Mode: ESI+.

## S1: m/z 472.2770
70.0655 : 49 [C4H8N+]
86.0967 : 13 [C5H12N+]
153.1028 : 6 [C8H13N2O+]
157.1337 : 15 [C8H17N2O+]
181.0963 : 7 [C9H13N2O2+]
185.1286 : 18 [C9H17N2O2+]
187.1078 : 100 [C8H15N2O3+]
288.1555 : 9 [C12H22N3O5+]
317.1214 : 7
412.3468 : 7
Call: Ion C21H38N5O7+, likely [M+H]+ of C21H37N5O7; structure open. Class: Polypeptides. Estimated probability 0.97. Eluted at 1.6 min.

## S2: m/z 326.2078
70.0654 : 100 [C4H8N+]
86.0964 : 8 [C5H12N+]
97.9610 : 5
98.0602 : 7 [C5H8NO+]
126.0554 : 7 [C6H8NO2+]
183.1489 : 7 [C10H19N2O+]
213.1232 : 14 [C10H17N2O3+]
229.1551 : 70 [C11H21N2O3+ loss of C5H7NO]
274.9410 : 5
326.2064 : 44 [C16H28N3O4+ (precursor)]
Call: Ion C16H28N3O4+, likely [M+H]+ of C16H27N3O4; structure open. Estimated probability 0.96. Eluted at 1.6 min.
Structure candidates for C16H27N3O4 [M+H]+, most likely first: Pro-Ile-Pro, CCC(C)C(NC(=O)C1CCCN1)C(=O)N1CCCC1C(=O)O: 0.15 | Ile-Pro-Pro, CCC(C)C(N)C(=O)N1CCCC1C(=O)N1CCCC1C(=O)O: 0.08 | Pro-Leu-Pro, CC(C)CC(NC(=O)C1CCCN1)C(=O)N1CCCC1C(=O)O: 0.07 | none of these: 0.70

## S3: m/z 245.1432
72.0812 : 13 [C4H10N+]
101.0057 : 54 [C4H5OS+]
114.1026 : 17 [C5H12N3+]
115.0865 : 12 [C5H11N2O+]
128.1182 : 26 [C6H14N3+]
129.1023 : 28 [C6H13N2O+]
171.0950 : 38 [C8H15N2S+ loss of C2H6N2O]
172.0791 : 73 [C8H14NOS+ loss of C2H7N3]
189.1058 : 21 [C8H17N2OS+ loss of C2H4N2]
194.0666 : 12
204.0506 : 11
214.1007 : 16 [C9H16N3OS+ loss of CH5N]
220.9816 : 6
221.9310 : 6
221.9832 : 11
222.0612 : 13
228.1167 : 21 [C10H18N3OS+ loss of NH3]
245.1433 : 100 [C10H21N4OS+ (precursor)]
Call: Best formula C10H20N4OS as [M+H]+; not identified further. Eluted at 1.6 min.

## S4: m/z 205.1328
118.0653 : 9 [C8H8N+ loss of C4H9NO]
132.0808 : 5 [C9H10N+ loss of C3H7NO]
144.0807 : 13 [C10H10N+ loss of C2H7NO]
146.0601 : 83 [C9H8NO+ (*Cc1c[nH]c2cccc(O)c12)]
159.0919 : 9 [C10H11N2+ loss of C2H6O]
170.0597 : 6
188.0707 : 100
205.1337 : 70 [C12H17N2O+ (precursor)]
Call: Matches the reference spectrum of Psilocin. Formula C12H16N2O, ion [M+H]+, structure [nH]1cc(CCN(C)C)c2c(O)cccc12. No standard was run, so an isomer is possible. Eluted at 1.8 min.

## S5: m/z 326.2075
70.0655 : 100 [C4H8N+]
86.0966 : 11 [C5H12N+]
98.0605 : 3
116.0706 : 20 [C5H10NO2+]
149.0489 : 2
161.0061 : 2
183.1492 : 70 [C10H19N2O+]
211.1440 : 30 [C11H19N2O2+]
229.1545 : 30 [C11H21N2O3+ loss of C5H7NO]
318.3048 : 3
326.2077 : 15 [C16H28N3O4+ (precursor)]
Call: Ion C16H28N3O4+, likely [M+H]+ of C16H27N3O4; structure open. Estimated probability 1.00. Eluted at 1.9 min.
Structure candidates for C16H27N3O4 [M+H]+, most likely first: Pro-Leu-Pro, CC(C)CC(NC(=O)C1CCCN1)C(=O)N1CCCC1C(=O)O: 0.21 | Pro-Ile-Pro, CCC(C)C(NC(=O)C1CCCN1)C(=O)N1CCCC1C(=O)O: 0.18 | none of these: 0.61

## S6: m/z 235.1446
84.0531 : 2
105.0697 : 2
119.0135 : 2
120.0808 : 3
146.0974 : 2
148.1118 : 28 [C10H14N+ loss of C3H5NO2]
163.1228 : 6 [C10H15N2+ loss of C3H4O2]
170.8210 : 2
191.1543 : 100 [C12H19N2+ loss of CO2]
194.2283 : 2
235.1449 : 15 [C13H19N2O2+ (precursor)]
Call: Ion C13H19N2O2+, likely [M+H]+ of C13H18N2O2; structure open. Estimated probability 0.97. Eluted at 2.0 min.

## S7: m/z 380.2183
72.0810 : 100 [C4H10N+]
171.1492 : 92 [C9H19N2O+]
199.1435 : 30 [C10H19N2O2+]
240.9943 : 7
286.7065 : 8
Call: The ion is C19H30N3O5+. Estimated probability 0.95. Eluted at 2.0 min.
Structure candidates for C19H29N3O5 [M+H]+, most likely first: Val-Val-Tyr, CC(C)C(N)C(=O)NC(C(=O)NC(Cc1ccc(O)cc1)C(=O)O)C(C)C: 0.19 | CCCC(N)C(=O)NC(C(=O)NC(Cc1ccc(O)cc1)C(=O)O)C(C)C (in silico): 0.09 | CC(C)C(N)C(=O)NC(C(=O)NC(Cc1cccc(O)c1)C(=O)O)C(C)C (in silico): 0.04 | none of these: 0.68

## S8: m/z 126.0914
55.0547 : 15 [C4H7+ loss of C3H5NO]
56.0499 : 2 [C3H6N+ loss of C4H6O]
70.0656 : 1 [C4H8N+ loss of C3H4O]
79.0545 : 1 [C6H7+ loss of CH5NO]
81.0700 : 7 [C6H9+ loss of CH3NO]
83.0493 : 5 [C5H7O+ loss of C2H5N]
83.0857 : 6 [C6H11+ loss of HNCO]
84.0446 : 1 [C4H6NO+ loss of C3H6]
98.0965 : 12 [C6H12N+ loss of CO]
108.0806 : 2 [C7H10N+ loss of H2O]
109.0648 : 1 [C7H9O+ loss of NH3]
126.0914 : 100 [C7H12NO+ (precursor)]
Call: The ion is C7H12NO+. Estimated probability 1.00. Eluted at 2.1 min.

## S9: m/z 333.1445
86.0965 : 7 [C5H12N+]
110.0966 : 7 [C7H12N+]
130.0652 : 63 [C9H8N+]
132.0442 : 9 [C8H6NO+]
132.0808 : 13 [C9H10N+]
142.0864 : 34 [C7H12NO2+]
146.0601 : 18 [C9H8NO+]
156.1017 : 10 [C8H14NO2+]
157.0761 : 100 [C10H9N2+]
158.0602 : 42 [C10H8NO+]
160.0757 : 85 [C10H10NO+]
175.0866 : 48 [C10H11N2O+]
188.0918 : 32 [C8H14NO4+]
241.1334 : 20 [C15H17N2O+ loss of C2H4O4]
243.1494 : 7 [C15H19N2O+ loss of C2H2O4]
287.1390 : 72 [C16H19N2O3+ loss of CH2O2]
289.1552 : 8 [C16H21N2O3+ loss of CO2]
333.1447 : 43 [C17H21N2O5+ (precursor)]
Call: Ion C17H21N2O5+, likely [M+H]+ of C17H20N2O5; structure open. Estimated probability 0.77. Eluted at 2.1 min.
Structure candidates for C17H20N2O5 [M+H]+, most likely first: CC(C)CC1(C(=O)O)NC(C(=O)O)CC12C(=O)Nc1ccccc12 (in silico): 0.12 | none of these: 0.88

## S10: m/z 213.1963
58.0656 : 13 [C3H8N+]
70.0655 : 4 [C4H8N+]
72.0812 : 4 [C4H10N+]
86.0966 : 6 [C5H12N+]
100.0757 : 5 [C5H10NO+]
114.1278 : 100 [C7H16N+ loss of C5H9NO]
168.0811 : 2
186.0912 : 4
213.1960 : 13 [C12H25N2O+ (precursor)]
Call: The ion is C12H25N2O+. Estimated probability 0.96. Eluted at 2.1 min.

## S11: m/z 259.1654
57.0704 : 17
84.0809 : 100 [C5H10N+]
85.0649 : 19 [C5H9O+]
86.0964 : 3 [C5H12N+]
101.1074 : 7 [C5H13N2+]
102.0914 : 2 [C5H12NO+]
129.1023 : 62 [C6H13N2O+]
130.0865 : 32 [C6H12NO2+]
147.1131 : 17 [C6H15N2O2+]
168.1385 : 3
241.1549 : 3 [C12H21N2O3+ loss of H2O]
259.1654 : 54 [C12H23N2O4+ (precursor)]
Call: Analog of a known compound (CCCC=CC(=O)NC(CCCCN)C(=O)O); mass difference +15.9949, +O. So [M+H]+ of C12H22N2O4. Reads as an extra oxygen (hydroxylated or oxidized form). Treat the relationship as a lead only. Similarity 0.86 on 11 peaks. Eluted at 2.2 min.

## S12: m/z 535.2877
84.0809 : 14 [C5H10N+]
120.0808 : 100 [C8H10N+]
129.1022 : 19 [C6H13N2O+]
130.0863 : 9 [C6H12NO2+]
147.1128 : 10 [C6H15N2O2+]
186.1237 : 7 [C8H16N3O2+]
187.1078 : 2
191.1178 : 4 [C11H15N2O+]
204.1343 : 22 [C8H18N3O3+]
219.1133 : 2
261.1234 : 19 [C14H17N2O3+]
275.1715 : 10 [C11H23N4O4+]
332.1599 : 4 [C17H22N3O4+]
422.2403 : 3
535.2873 : 12 [C25H39N6O7+ (precursor)]
Call: Ion C25H39N6O7+, likely [M+H]+ of C25H38N6O7; structure open. Estimated probability 0.99. Eluted at 2.2 min.
Structure candidates for C25H38N6O7 [M+H]+, most likely first: CC(=O)NC(C)C(=O)NC(Cc1ccccc1)C(=O)NC(C)C(=O)NCC(=O)NC(CCCCN)C(=O)O (in silico): 0.20 | none of these: 0.80

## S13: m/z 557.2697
255.1109 : 8 [C13H16N2NaO2+]
283.1068 : 3
301.1171 : 7
326.1477 : 17 [C16H21N3NaO3+]
354.1421 : 2
372.1530 : 11 [C17H23N3NaO5+]
383.1692 : 3
411.1664 : 3
429.1746 : 100 [C19H26N4NaO6+]
557.2700 : 50 [C25H38N6NaO7+ (precursor)]
Call: Ion C25H38N6NaO7+, likely [M+Na]+ of C25H38N6O7; structure open. Class: Polypeptides. Estimated probability 0.98. Eluted at 2.2 min.
Structure candidates for C25H38N6O7 [M+Na]+, most likely first: CC(NC(=O)C(Cc1ccc(O)cc1)NC(=O)C1CCCN1)C(=O)NCC(=O)NC(CCCCN)C(=O)O (in silico): 0.18 | none of these: 0.82

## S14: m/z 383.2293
70.0655 : 77 [C4H8N+]
110.0714 : 6 [C5H8N3+]
127.0866 : 100 [C6H11N2O+]
155.0817 : 55 [C7H11N2O2+]
213.1246 : 5
229.1546 : 22 [C11H21N2O3+]
252.1331 : 7
383.2344 : 6
Call: Ion C18H31N4O5+, likely [M+H]+ of C18H30N4O5; structure open. Estimated probability 1.00. Eluted at 2.2 min.
Structure candidates for C18H30N4O5 [M+H]+, most likely first: CC(C)CC(NC(=O)C1CCCN1C(=O)C1CCCN1C(=O)CN)C(=O)O (in silico): 0.10 | CCC(C)C(NC(=O)C1CCCN1C(=O)C1CCCN1C(=O)CN)C(=O)O (in silico): 0.06 | none of these: 0.84

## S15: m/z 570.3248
70.0655 : 45 [C4H8N+]
72.0809 : 14 [C4H10N+]
127.0867 : 3
129.0660 : 5 [C5H9N2O2+]
155.0815 : 10 [C7H11N2O2+]
157.0973 : 6 [C7H13N2O2+]
169.1335 : 5 [C9H17N2O+]
183.1130 : 13 [C9H15N2O2+]
186.0872 : 14 [C7H12N3O3+]
215.1392 : 100 [C10H19N2O3+]
229.1295 : 16 [C9H17N4O3+]
240.1344 : 5 [C11H18N3O3+]
254.1494 : 3
257.1247 : 19 [C10H17N4O4+]
285.1555 : 3
311.1719 : 4 [C14H23N4O4+]
328.1981 : 17 [C14H26N5O4+]
356.1939 : 16
Call: Ion C25H44N7O8+, likely [M+H]+ of C25H43N7O8; structure open. Class: Polypeptides. Estimated probability 0.93. Eluted at 2.2 min.
Structure candidates for C25H43N7O8 [M+H]+, most likely first: CC(N)C(=O)NCC(=O)NCC(=O)NC(C)C(=O)NC(C(=O)N1CCCC1C(=O)NC(C(=O)O)C(C)C)C(C)C (in silico): 0.07 | CC(NC(=O)CN)C(=O)NCC(=O)NC(C)C(=O)NC(C(=O)N1CCCC1C(=O)NC(C(=O)O)C(C)C)C(C)C (in silico): 0.03 | none of these: 0.90

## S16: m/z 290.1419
60.0813 : 16 [C3H10N+]
72.0810 : 6 [C4H10N+]
85.0285 : 100 [C4H5O2+]
86.0967 : 4 [C5H12N+]
87.0263 : 7 [C4H7S+]
99.0439 : 5 [C5H7O2+]
101.0420 : 49 [C5H9S+]
108.0809 : 10 [C7H10N+]
110.0964 : 7 [C7H12N+]
111.0999 : 4
128.0706 : 5 [C6H10NO2+]
129.0368 : 38 [C6H9OS+]
144.1022 : 7 [C7H14NO2+]
154.0863 : 72 [C8H12NO2+]
161.0629 : 8 [C7H13O2S+]
210.1270 : 8
231.0686 : 17 [C10H15O4S+ loss of C3H9N]
290.1421 : 78 [C13H24NO4S+ (precursor)]
Call: The ion is C13H24NO4S+. Class: Fatty Acyls. Estimated probability 1.00. Eluted at 2.2 min.

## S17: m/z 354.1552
143.0261 : 5
161.0604 : 14 [C10H9O2+]
162.0551 : 20 [C9H8NO2+]
176.0695 : 7
178.0861 : 36 [C10H12NO2+]
180.1023 : 9 [C10H14NO2+]
187.8780 : 5
208.0602 : 57 [C10H10NO4+]
224.0926 : 27 [C11H14NO4+]
244.1344 : 6
272.1282 : 40 [C16H18NO3+ loss of CH6O4]
290.1382 : 10 [C16H20NO4+ loss of CH2O2 + H2O]
308.1483 : 10 [C16H22NO5+ loss of CH2O2]
318.1338 : 12 [C17H20NO5+ loss of 2 H2O]
354.1548 : 100 [C17H24NO7+ (precursor)]
Call: Ion C17H24NO7+, likely [M+H]+ of C17H23NO7; structure open. Estimated probability 0.93. Eluted at 2.2 min.

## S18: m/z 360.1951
70.0655 : 41 [C4H8N+]
72.0811 : 25 [C4H10N+]
86.0965 : 88 [C5H12N+]
102.0550 : 13 [C4H8NO2+]
104.0530 : 17 [C4H10NS+]
116.0706 : 100 [C5H10NO2+]
118.0865 : 24 [C5H12NO2+]
124.1122 : 16 [C8H14N+]
132.1020 : 21 [C6H14NO2+]
169.1336 : 85 [C9H17N2O+]
183.1128 : 19 [C9H15N2O2+]
197.1284 : 14 [C10H17N2O2+]
201.1222 : 12
215.1391 : 21 [C10H19N2O3+]
217.1369 : 67 [C10H21N2OS+]
245.1324 : 16 [C11H21N2O2S+]
252.1021 : 13 [C8H18N3O4S+]
298.1082 : 11
Call: Ion C16H30N3O4S+, likely [M+H]+ of C16H29N3O4S; structure open. Estimated probability 0.90. Eluted at 2.2 min.

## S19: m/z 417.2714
70.0655 : 22 [C4H8N+]
72.0811 : 67 [C4H10N+]
74.0603 : 23 [C3H8NO+]
86.0966 : 100 [C5H12N+]
120.0804 : 9 [C8H10N+]
157.1340 : 8 [C8H17N2O+]
171.1491 : 30 [C9H19N2O+]
173.0920 : 9 [C7H13N2O3+]
173.1290 : 15 [C8H17N2O2+]
187.0718 : 10 [C7H11N2O4+]
191.1026 : 10 [C7H15N2O4+]
191.8424 : 6
199.1438 : 12 [C10H19N2O2+]
199.1804 : 18 [C11H23N2O+]
201.1230 : 18 [C9H17N2O3+]
219.1352 : 41
300.1919 : 10 [C14H26N3O4+]
Call: Ion C19H37N4O6+, likely [M+H]+ of C19H36N4O6; structure open. Estimated probability 0.95. Eluted at 2.2 min.
Structure candidates for C19H36N4O6 [M+H]+, most likely first: CCC(C)C(NC(=O)C(NC(=O)C(N)C(C)C)C(C)C)C(=O)NC(CO)C(=O)O (in silico): 0.08 | CC(C)CC(NC(=O)C(NC(=O)C(N)C(C)C)C(C)C)C(=O)NC(CO)C(=O)O (in silico): 0.03 | none of these: 0.89

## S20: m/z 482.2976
70.0655 : 84 [C4H8N+]
72.0813 : 5 [C4H10N+]
141.1026 : 12 [C7H13N2O+]
169.0970 : 17 [C8H13N2O2+]
169.1337 : 67 [C9H17N2O+]
197.1285 : 51 [C10H17N2O2+]
215.1393 : 100 [C10H19N2O3+]
268.1659 : 40 [C13H22N3O3+]
286.1761 : 32 [C13H24N3O4+]
482.2980 : 6 [C23H40N5O6+ (precursor)]
Call: Ion C23H40N5O6+, likely [M+H]+ of C23H39N5O6; structure open. Class: Polypeptides. Estimated probability 0.95. Eluted at 2.3 min.
Structure candidates for C23H39N5O6 [M+H]+, most likely first: CC(NC(=O)C(NC(=O)C1CCCN1)C(C)C)C(=O)N1CCCC1C(=O)NC(C(=O)O)C(C)C (in silico): 0.07 | CC(NC(=O)C1CCCN1C(=O)C(N)C(C)C)C(=O)N1CCCC1C(=O)NC(C(=O)O)C(C)C (in silico): 0.05 | none of these: 0.88

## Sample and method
Source given for the study: environmental samples
Mass spectrometer: Q Exactive
Sample: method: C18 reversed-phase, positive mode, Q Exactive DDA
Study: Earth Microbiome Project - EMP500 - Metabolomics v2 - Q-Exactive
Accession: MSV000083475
